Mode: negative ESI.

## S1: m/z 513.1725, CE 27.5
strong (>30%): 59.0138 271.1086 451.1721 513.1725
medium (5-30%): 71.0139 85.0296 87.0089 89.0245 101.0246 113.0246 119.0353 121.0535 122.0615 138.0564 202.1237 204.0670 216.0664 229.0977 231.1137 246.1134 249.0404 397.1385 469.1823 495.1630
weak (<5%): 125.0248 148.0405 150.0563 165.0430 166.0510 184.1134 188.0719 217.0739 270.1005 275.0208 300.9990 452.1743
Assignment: C22H29N2O12-; most likely C22H30N2O12 as [M-H]-. No structure assigned. Estimated probability 0.92.
Peak assignments: 59.0138 C2H3O2-; 71.0139 C3H3O2-; 85.0296 C4H5O2-; 87.0089 C3H3O3-; 89.0245 C3H5O3-; 101.0246 C4H5O3-; 113.0246 C5H5O3-; 119.0353 C4H7O4-; 121.0535 C7H7NO-•; 122.0615 C7H8NO-; 125.0248 C6H5O3-; 138.0564 C7H8NO2-; 148.0405 C8H6NO2-; 150.0563 C8H8NO2-; 166.0510 C8H8NO3-; 184.1134 C13H14N-; 188.0719 C11H10NO2-; 202.1237 C13H16NO-; 204.0670 C11H10NO3-; 216.0664 C12H10NO3-; 217.0739 C12H11NO3-•; 229.0977 C13H13N2O2-; 231.1137 C13H15N2O2-; 246.1134 C14H16NO3-; 249.0404 C12H9O6-; 271.1086 C15H15N2O3-; 275.0208 C13H7O7-; 397.1385 C18H23NO9-•; 451.1721 C21H27N2O9- loss of CH2O3; 469.1823 C21H29N2O10- loss of CO2; 495.1630 C22H27N2O11- loss of H2O; 513.1725 C22H29N2O12- (precursor)

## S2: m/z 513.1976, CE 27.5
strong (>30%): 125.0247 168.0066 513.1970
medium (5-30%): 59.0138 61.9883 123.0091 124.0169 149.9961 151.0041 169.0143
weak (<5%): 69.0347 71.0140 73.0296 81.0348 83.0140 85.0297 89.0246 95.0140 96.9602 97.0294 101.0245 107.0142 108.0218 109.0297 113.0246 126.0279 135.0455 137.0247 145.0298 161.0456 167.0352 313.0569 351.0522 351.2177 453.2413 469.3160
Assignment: The ion is C24H33O12-. Class: Benzene and substituted derivatives. Estimated probability 0.93.
Peak assignments: 59.0138 C2H3O2-; 71.0140 C3H3O2-; 97.0294 C5H5O2-; 124.0169 C6H4O3-•; 125.0247 C6H5O3-; 137.0247 C7H5O3-; 168.0066 C7H4O5-•; 169.0143 C7H5O5-; 513.1970 C24H33O12- (precursor)

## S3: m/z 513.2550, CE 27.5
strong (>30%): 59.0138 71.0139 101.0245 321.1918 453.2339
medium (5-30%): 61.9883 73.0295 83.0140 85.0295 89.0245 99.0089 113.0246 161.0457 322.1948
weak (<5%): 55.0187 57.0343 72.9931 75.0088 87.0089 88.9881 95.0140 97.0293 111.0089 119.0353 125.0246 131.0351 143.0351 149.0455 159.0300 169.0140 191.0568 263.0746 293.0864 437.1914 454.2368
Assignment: The ion is C22H41O13-. Estimated probability 0.97.
Peak assignments: 59.0138 C2H3O2-; 71.0139 C3H3O2-; 73.0295 C3H5O2-; 83.0140 C4H3O2-; 85.0295 C4H5O2-; 89.0245 C3H5O3-; 99.0089 C4H3O3-; 101.0245 C4H5O3-; 113.0246 C5H5O3-; 161.0457 C6H9O5-; 321.1918 C15H29O7-; 453.2339 C20H37O11- loss of C2H4O2

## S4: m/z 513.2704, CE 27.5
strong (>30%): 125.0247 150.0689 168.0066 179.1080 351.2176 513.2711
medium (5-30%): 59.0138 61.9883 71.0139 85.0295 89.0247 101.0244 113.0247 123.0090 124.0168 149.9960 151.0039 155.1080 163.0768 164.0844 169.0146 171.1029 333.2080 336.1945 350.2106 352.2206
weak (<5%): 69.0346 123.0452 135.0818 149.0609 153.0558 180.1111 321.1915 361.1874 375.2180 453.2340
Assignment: The ion is C26H41O10-. Estimated probability 1.00.
Peak assignments: 59.0138 C2H3O2-; 69.0346 C4H5O-; 71.0139 C3H3O2-; 85.0295 C4H5O2-; 89.0247 C3H5O3-; 101.0244 C4H5O3-; 113.0247 C5H5O3-; 123.0452 C7H7O2-; 124.0168 C6H4O3-•; 125.0247 C6H5O3-; 135.0818 C9H11O-; 149.0609 C9H9O2-; 150.0689 C9H10O2-•; 153.0558 C8H9O3-; 155.1080 C9H15O2-; 163.0768 C10H11O2-; 164.0844 C10H12O2-•; 168.0066 C7H4O5-•; 169.0146 C7H5O5-; 171.1029 C9H15O3-; 179.1080 C11H15O2-; 321.1915 C15H29O7-; 333.2080 C20H29O4-; 336.1945 C19H28O5-•; 350.2106 C20H30O5-•; 351.2176 C20H31O5-; 361.1874 C17H29O8-; 375.2180 C22H31O5-; 513.2711 C26H41O10- (precursor)

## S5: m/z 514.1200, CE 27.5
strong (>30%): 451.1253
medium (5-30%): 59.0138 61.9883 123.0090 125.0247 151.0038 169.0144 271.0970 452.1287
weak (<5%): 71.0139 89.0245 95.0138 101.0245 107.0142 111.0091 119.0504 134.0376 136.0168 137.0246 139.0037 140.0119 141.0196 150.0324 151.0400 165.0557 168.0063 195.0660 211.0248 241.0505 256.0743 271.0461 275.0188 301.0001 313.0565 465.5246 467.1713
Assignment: Formula only (level 4): ion C21H24NO14-; adduct uncertain.
Peak assignments: 59.0138 C2H3O2-; 71.0139 C3H3O2-; 125.0247 C6H5O3-; 165.0557 C9H9O3-; 169.0144 C7H5O5-; 241.0505 C14H9O4-; 271.0970 C16H15O4-

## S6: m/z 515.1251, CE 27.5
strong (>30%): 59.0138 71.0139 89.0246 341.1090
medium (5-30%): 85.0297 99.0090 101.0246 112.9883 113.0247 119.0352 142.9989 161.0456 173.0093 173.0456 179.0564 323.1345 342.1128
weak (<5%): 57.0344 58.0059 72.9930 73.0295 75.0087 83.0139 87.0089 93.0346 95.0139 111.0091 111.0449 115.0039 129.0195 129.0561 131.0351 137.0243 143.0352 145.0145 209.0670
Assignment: The ion is C18H27O17-. Estimated probability 0.97.
Peak assignments: 59.0138 C2H3O2-; 71.0139 C3H3O2-; 85.0297 C4H5O2-; 87.0089 C3H3O3-; 89.0246 C3H5O3-; 99.0090 C4H3O3-; 101.0246 C4H5O3-; 112.9883 C4HO4-; 113.0247 C5H5O3-; 119.0352 C4H7O4-; 142.9989 C5H3O5-; 161.0456 C6H9O5-; 173.0093 C6H5O6-; 173.0456 C7H9O5-; 179.0564 C6H11O6-; 323.1345 C13H23O9-; 341.1090 C12H21O11-

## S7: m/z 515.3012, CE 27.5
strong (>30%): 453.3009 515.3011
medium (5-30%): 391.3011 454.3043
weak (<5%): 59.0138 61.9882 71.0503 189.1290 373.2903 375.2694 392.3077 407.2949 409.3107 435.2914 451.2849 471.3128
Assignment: C30H43O7-; most likely C30H44O7 as [M-H]-. No structure assigned. Estimated probability 0.99.
Peak assignments: 391.3011 C28H39O-; 407.2949 C28H39O2-; 453.3009 C29H41O4- loss of CH2O3; 515.3011 C30H43O7- (precursor)
Chance of each structure for C30H44O7 [M-H]-: CC1(C)CCC2(C(=O)O)CCC3=C(CC4OC4C4C3(C)CCC3C4(C)CCC(O)C3(C)C(=O)O)C2C1O (0.19); CC1(C(=O)O)CC(O)C2(C(=O)O)CCC3(C)C(=CCC4C5(C)CCC(O)C(C)(C=O)C5CCC43C)C2C1 (0.04); not listed (0.77)

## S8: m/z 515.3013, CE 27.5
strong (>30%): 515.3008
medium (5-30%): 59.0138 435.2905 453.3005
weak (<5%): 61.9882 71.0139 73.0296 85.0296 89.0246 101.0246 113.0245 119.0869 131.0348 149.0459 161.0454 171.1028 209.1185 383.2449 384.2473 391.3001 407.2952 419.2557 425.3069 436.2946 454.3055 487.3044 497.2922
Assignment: The ion is C30H43O7-. Estimated probability 0.96.
Peak assignments: 59.0138 C2H3O2-; 71.0139 C3H3O2-; 73.0296 C3H5O2-; 85.0296 C4H5O2-; 89.0246 C3H5O3-; 101.0246 C4H5O3-; 113.0245 C5H5O3-; 119.0869 C9H11-; 131.0348 C5H7O4-; 149.0459 C5H9O5-; 161.0454 C6H9O5-; 171.1028 C9H15O3-; 209.1185 C12H17O3-; 383.2449 C21H35O6-; 391.3001 C28H39O-; 407.2952 C28H39O2-; 425.3069 C28H41O3- loss of C2H2O4; 435.2905 C29H39O3- loss of CH4O4; 453.3005 C29H41O4- loss of CH2O3; 497.2922 C30H41O6- loss of H2O; 515.3008 C30H43O7- (precursor)

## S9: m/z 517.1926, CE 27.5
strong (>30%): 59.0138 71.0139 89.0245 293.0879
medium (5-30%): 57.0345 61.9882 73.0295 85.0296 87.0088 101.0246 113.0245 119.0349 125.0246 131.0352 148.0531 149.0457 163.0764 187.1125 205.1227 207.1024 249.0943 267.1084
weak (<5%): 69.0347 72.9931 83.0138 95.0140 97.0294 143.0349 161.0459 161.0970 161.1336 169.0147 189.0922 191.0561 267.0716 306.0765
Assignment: C23H33O13-; most likely C22H32O11 as [M+HCOO]-. No structure assigned. Estimated probability 0.74.
Peak assignments: 57.0345 C3H5O-; 59.0138 C2H3O2-; 69.0347 C4H5O-; 71.0139 C3H3O2-; 73.0295 C3H5O2-; 83.0138 C4H3O2-; 85.0296 C4H5O2-; 87.0088 C3H3O3-; 89.0245 C3H5O3-; 97.0294 C5H5O2-; 101.0246 C4H5O3-; 113.0245 C5H5O3-; 119.0349 C4H7O4-; 125.0246 C6H5O3-; 131.0352 C5H7O4-; 148.0531 C9H8O2-•; 149.0457 C5H9O5-; 161.0459 C6H9O5-; 163.0764 C10H11O2-; 187.1125 C13H15O-; 205.1227 C13H17O2-; 207.1024 C12H15O3-; 267.1084 C10H19O8-; 293.0879 C11H17O9-

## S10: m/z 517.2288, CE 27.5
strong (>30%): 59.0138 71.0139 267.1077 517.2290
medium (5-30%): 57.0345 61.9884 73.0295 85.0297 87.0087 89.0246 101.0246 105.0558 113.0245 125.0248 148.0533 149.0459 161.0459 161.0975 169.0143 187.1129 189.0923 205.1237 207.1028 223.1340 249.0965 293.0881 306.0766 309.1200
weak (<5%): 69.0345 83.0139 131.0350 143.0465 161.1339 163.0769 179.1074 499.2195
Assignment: The ion is C24H37O12-. Estimated probability 0.99.
Peak assignments: 57.0345 C3H5O-; 59.0138 C2H3O2-; 71.0139 C3H3O2-; 73.0295 C3H5O2-; 83.0139 C4H3O2-; 85.0297 C4H5O2-; 87.0087 C3H3O3-; 89.0246 C3H5O3-; 101.0246 C4H5O3-; 105.0558 C4H9O3-; 113.0245 C5H5O3-; 125.0248 C6H5O3-; 131.0350 C5H7O4-; 149.0459 C5H9O5-; 161.0459 C6H9O5-; 161.0975 C11H13O-; 161.1339 C12H17-; 169.0143 C7H5O5-; 179.1074 C11H15O2-; 187.1129 C13H15O-; 189.0923 C12H13O2-; 205.1237 C13H17O2-; 207.1028 C12H15O3-; 223.1340 C13H19O3-; 293.0881 C11H17O9-; 309.1200 C12H21O9-; 499.2195 C24H35O11- loss of H2O; 517.2290 C24H37O12- (precursor)

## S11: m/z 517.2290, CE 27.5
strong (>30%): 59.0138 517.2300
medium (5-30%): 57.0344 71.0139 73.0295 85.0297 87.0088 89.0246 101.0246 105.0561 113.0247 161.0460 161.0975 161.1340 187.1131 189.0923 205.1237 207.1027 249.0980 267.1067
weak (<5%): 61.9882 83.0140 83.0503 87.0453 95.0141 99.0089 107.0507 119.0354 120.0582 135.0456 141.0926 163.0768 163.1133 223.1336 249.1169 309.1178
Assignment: C24H37O12-; most likely C24H38O12 as [M-H]-. No structure assigned. Estimated probability 0.99.
Peak assignments: 57.0344 C3H5O-; 59.0138 C2H3O2-; 71.0139 C3H3O2-; 73.0295 C3H5O2-; 83.0140 C4H3O2-; 83.0503 C5H7O-; 85.0297 C4H5O2-; 87.0088 C3H3O3-; 89.0246 C3H5O3-; 99.0089 C4H3O3-; 101.0246 C4H5O3-; 105.0561 C4H9O3-; 107.0507 C7H7O-; 113.0247 C5H5O3-; 119.0354 C4H7O4-; 135.0456 C8H7O2-; 141.0926 C8H13O2-; 161.0460 C6H9O5-; 161.0975 C11H13O-; 161.1340 C12H17-; 163.1133 C11H15O-; 187.1131 C13H15O-; 189.0923 C12H13O2-; 205.1237 C13H17O2-; 207.1027 C12H15O3-; 223.1336 C13H19O3-; 249.0980 C10H17O7-; 517.2300 C24H37O12- (precursor)

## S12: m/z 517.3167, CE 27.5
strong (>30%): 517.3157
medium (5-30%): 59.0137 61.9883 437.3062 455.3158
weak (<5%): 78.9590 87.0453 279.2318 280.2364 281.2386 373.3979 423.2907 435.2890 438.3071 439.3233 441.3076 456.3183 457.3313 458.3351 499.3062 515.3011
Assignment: The ion is C30H45O7-. Estimated probability 0.98.
Peak assignments: 59.0137 C2H3O2-; 87.0453 C4H7O2-; 423.2907 C28H39O3- loss of C2H6O4; 437.3062 C29H41O3- loss of CH4O4; 439.3233 C29H43O3- loss of CH2O4; 455.3158 C29H43O4- loss of CH2O3; 499.3062 C30H43O6- loss of H2O; 517.3157 C30H45O7- (precursor)

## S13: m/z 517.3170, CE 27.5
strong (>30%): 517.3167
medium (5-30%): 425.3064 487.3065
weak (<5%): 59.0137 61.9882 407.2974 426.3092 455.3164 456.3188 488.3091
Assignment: The ion is C30H45O7-. Estimated probability 0.98.
Peak assignments: 59.0137 C2H3O2-; 425.3064 C28H41O3- loss of C2H4O4; 455.3164 C29H43O4- loss of CH2O3; 487.3065 C29H43O6- loss of CH2O; 517.3167 C30H45O7- (precursor)

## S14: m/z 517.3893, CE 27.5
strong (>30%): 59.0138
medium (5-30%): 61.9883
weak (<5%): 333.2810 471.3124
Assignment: The ion is C32H53O5-. Estimated probability 0.97.
Peak assignments: 59.0138 C2H3O2-

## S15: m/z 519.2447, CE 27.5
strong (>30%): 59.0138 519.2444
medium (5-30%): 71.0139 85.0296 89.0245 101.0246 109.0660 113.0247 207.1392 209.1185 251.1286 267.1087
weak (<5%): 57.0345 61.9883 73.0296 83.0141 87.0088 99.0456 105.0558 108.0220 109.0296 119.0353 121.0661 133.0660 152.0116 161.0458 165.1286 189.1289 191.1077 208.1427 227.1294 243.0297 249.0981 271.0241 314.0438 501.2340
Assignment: Precursor ion composition C24H39O12-; no structure assigned.
Peak assignments: 57.0345 C3H5O-; 59.0138 C2H3O2-; 71.0139 C3H3O2-; 73.0296 C3H5O2-; 83.0141 C4H3O2-; 85.0296 C4H5O2-; 89.0245 C3H5O3-; 99.0456 C5H7O2-; 101.0246 C4H5O3-; 105.0558 C4H9O3-; 109.0660 C7H9O-; 113.0247 C5H5O3-; 121.0661 C8H9O-; 161.0458 C6H9O5-; 165.1286 C11H17O-; 189.1289 C13H17O-; 207.1392 C13H19O2-; 209.1185 C12H17O3-; 249.0981 C10H17O7-; 251.1286 C14H19O4-; 267.1087 C10H19O8-; 501.2340 C24H37O11- loss of H2O; 519.2444 C24H39O12- (precursor)

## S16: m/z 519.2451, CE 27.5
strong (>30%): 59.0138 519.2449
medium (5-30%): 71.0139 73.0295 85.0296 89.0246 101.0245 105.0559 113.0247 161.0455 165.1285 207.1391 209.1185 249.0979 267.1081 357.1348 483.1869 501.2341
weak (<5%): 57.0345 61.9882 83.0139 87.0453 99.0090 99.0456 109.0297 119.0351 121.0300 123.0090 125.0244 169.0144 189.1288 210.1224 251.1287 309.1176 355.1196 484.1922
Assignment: The ion is C24H39O12-. Estimated probability 1.00.
Peak assignments: 57.0345 C3H5O-; 59.0138 C2H3O2-; 71.0139 C3H3O2-; 73.0295 C3H5O2-; 83.0139 C4H3O2-; 85.0296 C4H5O2-; 89.0246 C3H5O3-; 99.0456 C5H7O2-; 101.0245 C4H5O3-; 105.0559 C4H9O3-; 113.0247 C5H5O3-; 125.0244 C6H5O3-; 161.0455 C6H9O5-; 165.1285 C11H17O-; 169.0144 C7H5O5-; 207.1391 C13H19O2-; 209.1185 C12H17O3-; 249.0979 C10H17O7-; 251.1287 C14H19O4-; 267.1081 C10H19O8-; 501.2341 C24H37O11- loss of H2O; 519.2449 C24H39O12- (precursor)

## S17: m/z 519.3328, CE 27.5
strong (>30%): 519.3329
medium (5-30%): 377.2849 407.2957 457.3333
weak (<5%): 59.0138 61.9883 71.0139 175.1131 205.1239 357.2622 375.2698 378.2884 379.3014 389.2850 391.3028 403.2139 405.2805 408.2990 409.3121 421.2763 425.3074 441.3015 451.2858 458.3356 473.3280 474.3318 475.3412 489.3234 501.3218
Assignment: The ion is C30H47O7-. Estimated probability 1.00.
Peak assignments: 59.0138 C2H3O2-; 71.0139 C3H3O2-; 375.2698 C27H35O-; 377.2849 C27H37O-; 379.3014 C27H39O-; 389.2850 C28H37O-; 407.2957 C28H39O2-; 457.3333 C29H45O4- loss of CH2O3; 473.3280 C29H45O5- loss of CH2O2; 489.3234 C29H45O6- loss of CH2O; 501.3218 C30H45O6- loss of H2O; 519.3329 C30H47O7- (precursor)

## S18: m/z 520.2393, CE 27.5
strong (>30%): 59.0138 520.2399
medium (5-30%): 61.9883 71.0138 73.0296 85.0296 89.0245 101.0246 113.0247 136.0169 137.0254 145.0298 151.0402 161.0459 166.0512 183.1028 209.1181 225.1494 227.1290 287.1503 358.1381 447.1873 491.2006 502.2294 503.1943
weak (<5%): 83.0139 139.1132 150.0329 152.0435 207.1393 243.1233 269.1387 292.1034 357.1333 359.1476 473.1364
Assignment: Tentative composition C23H38NO12-. Estimated probability 0.81.
Peak assignments: 59.0138 C2H3O2-; 71.0138 C3H3O2-; 73.0296 C3H5O2-; 85.0296 C4H5O2-; 89.0245 C3H5O3-; 101.0246 C4H5O3-; 113.0247 C5H5O3-; 137.0254 C7H5O3-; 139.1132 C9H15O-; 145.0298 C9H5O2-; 151.0402 C8H7O3-; 161.0459 C6H9O5-; 166.0512 C8H8NO3-; 183.1028 C10H15O3-; 209.1181 C12H17O3-; 225.1494 C13H21O3-; 227.1290 C12H19O4-; 243.1233 C12H19O5-; 287.1503 C14H23O6-; 447.1873 C20H31O11- loss of C3H7NO; 502.2294 C23H36NO11- loss of H2O; 520.2399 C23H38NO12- (precursor)

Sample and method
Organism listed for the study: Quercus aliena var. acutiserrata
Acquired on: Q Exactive
Study: Reference metabolome of Quercus aliena var. acutiserrata, several tissues, redundant spectra removed
